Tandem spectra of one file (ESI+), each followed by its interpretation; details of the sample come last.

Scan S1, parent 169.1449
56.0500 -> 21 <C3H6N+>,
59.0609 -> 70 <C2H7N2+>,
70.0655 -> 25 <C4H8N+ (loss of C4H9N3)>,
83.0605 -> 56 <C4H7N2+ (loss of C4H10N2)>,
84.0809 -> 22 <C5H10N+ (loss of C3H7N3)>,
98.0714 -> 24 <C4H8N3+ (loss of C4H9N)>,
109.0651 -> 41,
109.0762 -> 20 <C6H9N2+ (loss of C2H8N2)>,
110.0714 -> 22 <C5H8N3+ (loss of C3H9N)>,
111.0443 -> 35,
111.0919 -> 100 <C6H11N2+ (loss of C2H6N2)>,
123.0807 -> 20,
124.0874 -> 80 <C6H10N3+ (loss of C2H7N)>,
125.0825 -> 35 <C5H9N4+ (loss of C3H8)>,
126.0858 -> 58,
126.1030 -> 26 <C6H12N3+ (loss of C2H5N)>,
152.1185 -> 26 <C8H14N3+ (loss of NH3)>,
169.1452 -> 45 <C8H17N4+ (precursor)>
Annotation?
Likely formula C8H16N4 ([M+H]+, ion C8H17N4+). Estimated probability 0.80. Observed at 8.2 min.

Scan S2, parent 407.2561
57.0704 -> 5 <C4H9+>,
67.0547 -> 3,
71.0859 -> 3,
81.0188 -> 4,
85.1013 -> 2,
89.0598 -> 18 <C4H9O2+>,
90.9768 -> 3,
95.0856 -> 5 <C7H11+>,
107.0704 -> 2,
109.1015 -> 2,
113.0000 -> 42 <CH6O4P+>,
133.0864 -> 8 <C6H13O3+>,
151.0968 -> 3,
169.0263 -> 100 <C4H10O5P+>,
170.0298 -> 7,
177.1125 -> 2,
195.1234 -> 17,
250.1779 -> 2
What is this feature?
Composition C20H40O6P+; not identified further. This ion alone may not settle the call. Estimated probability 0.95. Observed at 6.8 min.

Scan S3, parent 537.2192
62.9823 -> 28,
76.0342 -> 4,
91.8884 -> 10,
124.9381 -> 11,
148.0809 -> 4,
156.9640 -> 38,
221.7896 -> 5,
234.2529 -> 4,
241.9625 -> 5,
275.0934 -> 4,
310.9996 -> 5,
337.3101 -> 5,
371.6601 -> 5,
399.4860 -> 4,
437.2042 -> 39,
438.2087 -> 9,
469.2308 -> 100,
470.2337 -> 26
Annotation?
Unknown. Observed at 6.5 min.

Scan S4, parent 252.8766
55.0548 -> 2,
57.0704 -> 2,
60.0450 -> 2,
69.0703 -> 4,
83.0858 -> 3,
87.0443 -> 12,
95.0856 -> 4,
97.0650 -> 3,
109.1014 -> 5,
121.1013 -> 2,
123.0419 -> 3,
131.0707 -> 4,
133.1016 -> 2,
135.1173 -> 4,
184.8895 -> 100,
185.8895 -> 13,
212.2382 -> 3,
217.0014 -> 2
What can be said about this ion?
No annotation. Observed at 7.0 min.

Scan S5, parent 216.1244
95.0606 -> 19 <C5H7N2+>,
97.0761 -> 28 <C5H9N2+>,
107.0605 -> 34 <C6H7N2+>,
122.0715 -> 22 <C6H8N3+ (loss of C5H6N2)>,
133.0640 -> 26 <C7H7N3+•>,
134.0716 -> 100 <C7H8N3+ (loss of C4H6N2)>,
135.0668 -> 37 <C6H7N4+ (loss of C5H7N)>,
135.0794 -> 22 <C7H9N3+•>,
136.0876 -> 20 <C7H10N3+ (loss of C4H4N2)>,
148.0874 -> 22 <C8H10N3+ (loss of C3H4N2)>,
149.0827 -> 21 <C7H9N4+ (loss of C4H5N)>,
163.0983 -> 22 <C8H11N4+ (loss of C3H3N)>,
173.0824 -> 43 <C9H9N4+ (loss of C2H5N)>,
174.0907 -> 90 <C9H10N4+•>,
175.0987 -> 80 <C9H11N4+ (loss of C2H3N)>,
176.0936 -> 39 <C8H10N5+ (loss of C3H4)>,
200.1062 -> 36 <C11H12N4+•>,
216.1243 -> 79 <C11H14N5+ (precursor)>
Best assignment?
Best ion formula, uncertain: C11H14N5+. This ion alone may not settle the call. Estimated probability 0.82. Observed at 8.0 min.

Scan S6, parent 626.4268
57.0704 -> 6 <C4H9+>,
69.0703 -> 5 <C5H9+>,
81.0701 -> 10 <C6H9+>,
83.0857 -> 6 <C6H11+>,
95.0856 -> 8 <C7H11+>,
97.1013 -> 6 <C7H13+>,
135.0808 -> 7 <C9H11O+>,
141.0187 -> 12 <C6H5O4+>,
151.0757 -> 100 <C9H11O2+>,
152.0789 -> 10,
177.0914 -> 26 <C11H13O2+>,
189.1279 -> 6 <C13H17O+>,
191.1072 -> 36 <C12H15O2+>,
205.1227 -> 38 <C13H17O2+>,
219.1380 -> 5 <C14H19O2+>,
295.2999 -> 14 <C20H39O+>,
415.3575 -> 43 <C28H47O2+>,
416.3604 -> 12
What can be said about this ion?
Likely formula C34H56O9 ([M+NH4]+, ion C34H60NO9+). Estimated probability 0.98. Observed at 6.5 min.

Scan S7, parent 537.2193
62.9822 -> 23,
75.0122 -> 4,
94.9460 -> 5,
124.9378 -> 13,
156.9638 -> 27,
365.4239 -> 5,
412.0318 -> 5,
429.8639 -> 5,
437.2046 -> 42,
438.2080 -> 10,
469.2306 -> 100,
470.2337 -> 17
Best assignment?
No annotation. Observed at 6.3 min.

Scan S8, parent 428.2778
57.0705 -> 10 <C4H9+>,
67.0546 -> 3,
71.0860 -> 10 <C5H11+>,
81.0701 -> 5 <C6H9+>,
83.0857 -> 4 <C6H11+>,
85.1014 -> 7 <C6H13+>,
95.0856 -> 7 <C7H11+>,
109.1013 -> 4 <C8H13+>,
113.0001 -> 24 <CH6O4P+>,
155.0107 -> 14 <C3H8O5P+>,
165.0913 -> 23 <C10H13O2+>,
169.0263 -> 100 <C4H10O5P+>,
170.0298 -> 5,
299.2584 -> 31 <C18H35O3+>,
300.2621 -> 9,
313.2746 -> 5,
393.2401 -> 12 <C19H38O6P+ (loss of H2O + NH3)>,
394.2445 -> 4
Which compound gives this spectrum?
Likely formula C19H39O7P ([M+NH4]+, ion C19H43NO7P+). Estimated probability 0.95. Observed at 6.0 min.
Ranked candidates for C19H39O7P [M+NH4]+: 0.12 CCCCCCCCCCCCCCC(=O)OCC(O)COP(=O)(O)OC (in silico); 0.04 CCC(C)CCCCCCCCCCC(=O)OCC(O)COP(=O)(O)OC (in silico); 0.84 none of these

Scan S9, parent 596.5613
57.0704 -> 28 <C4H9+>,
69.0702 -> 38 <C5H9+>,
81.0701 -> 42 <C6H9+>,
83.0857 -> 40 <C6H11+>,
95.0856 -> 40 <C7H11+>,
97.0650 -> 18 <C6H9O+>,
97.1013 -> 42 <C7H13+>,
109.1014 -> 32 <C8H13+>,
121.1015 -> 48 <C9H13+>,
135.1172 -> 64 <C10H15+>,
149.1328 -> 43 <C11H17+>,
163.1482 -> 29 <C12H19+>,
177.1642 -> 21 <C13H21+>,
247.2422 -> 98 <C18H31+>,
248.2457 -> 19,
265.2529 -> 100 <C18H33O+>,
266.2562 -> 19,
297.2790 -> 81 <C19H37O2+>
Best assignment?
Likely formula C37H70O4 ([M+NH4]+, ion C37H74NO4+). Estimated probability 0.99. Observed at 7.9 min.

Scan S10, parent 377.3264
82.8857 -> 6,
89.0598 -> 100,
90.9768 -> 25,
92.9952 -> 6,
95.0859 -> 7 <C7H11+>,
99.0444 -> 8 <C5H7O2+>,
106.9504 -> 6,
107.0705 -> 6 <C4H11O3+>,
133.0864 -> 44,
151.0970 -> 26 <C6H15O4+>,
158.9641 -> 7,
184.8895 -> 15,
195.1235 -> 68 <C8H19O5+>,
196.1270 -> 16,
228.2329 -> 8
Best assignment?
Likely formula C21H44O5 ([M+H]+, ion C21H45O5+). Likely class: Organooxygen compounds. Estimated probability 0.97. Observed at 6.3 min.
Ranked candidates for C21H44O5 [M+H]+: 0.46 2-[2-[2-(2-tridecoxyethoxy)ethoxy]ethoxy]ethanol, CCCCCCCCCCCCCOCCOCCOCCOCCO; 0.03 2-[2-[2-[2-(11-methyldodecoxy)ethoxy]ethoxy]ethoxy]ethanol, CC(C)CCCCCCCCCCOCCOCCOCCOCCO; 0.51 none of these

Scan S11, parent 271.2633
55.0548 -> 14 <C4H7+>,
57.0704 -> 46 <C4H9+>,
59.0496 -> 10 <C3H7O+>,
69.0702 -> 15 <C5H9+>,
71.0859 -> 18 <C5H11+>,
83.0858 -> 17 <C6H11+>,
95.0855 -> 11 <C7H11+>,
97.0650 -> 11 <C6H9O+>,
97.1012 -> 13 <C7H13+>,
103.0755 -> 34 <C5H11O2+>,
107.0856 -> 10 <C8H11+>,
109.1015 -> 10 <C8H13+>,
111.0443 -> 8,
117.0913 -> 15 <C6H13O2+>,
121.1014 -> 8 <C9H13+>,
135.0029 -> 16,
174.0097 -> 10,
271.2634 -> 100 <C17H35O2+ (precursor)>
Annotation?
Likely formula C17H34O2 ([M+H]+, ion C17H35O2+). Estimated probability 0.93. Observed at 7.6 min.
Ranked candidates for C17H34O2 [M+H]+: 0.36 Methyl hexadecanoate, CCCCCCCCCCCCCCCC(=O)OC; 0.64 none of these

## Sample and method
Organism or sample type: Homo sapiens
Acquired on: Q Exactive
Preparation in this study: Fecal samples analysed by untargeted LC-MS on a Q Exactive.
Material: feces
Clinical group: inflammatory bowel disease
Study: IBD Stool Samples Metabolomics
Accession: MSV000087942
